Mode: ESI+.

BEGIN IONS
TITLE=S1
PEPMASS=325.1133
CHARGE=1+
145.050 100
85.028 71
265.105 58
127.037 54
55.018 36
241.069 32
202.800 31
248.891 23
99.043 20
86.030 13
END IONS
Composition C12H21O10+; not identified further. Estimated probability 1.00. Eluted at 31 s.
Peak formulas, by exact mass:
- 241.069 C11H13O6+ loss of CH8O4
- 145.050 C6H9O4+ loss of C6H12O6
- 99.043 C5H7O2+
- 85.028 C4H5O2+
- 55.018 C3H3O+

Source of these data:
Source: Thapsia garganica
Preparation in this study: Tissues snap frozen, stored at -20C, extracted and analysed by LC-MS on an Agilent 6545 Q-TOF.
Data set: Thapsia Chemical Defense
Repository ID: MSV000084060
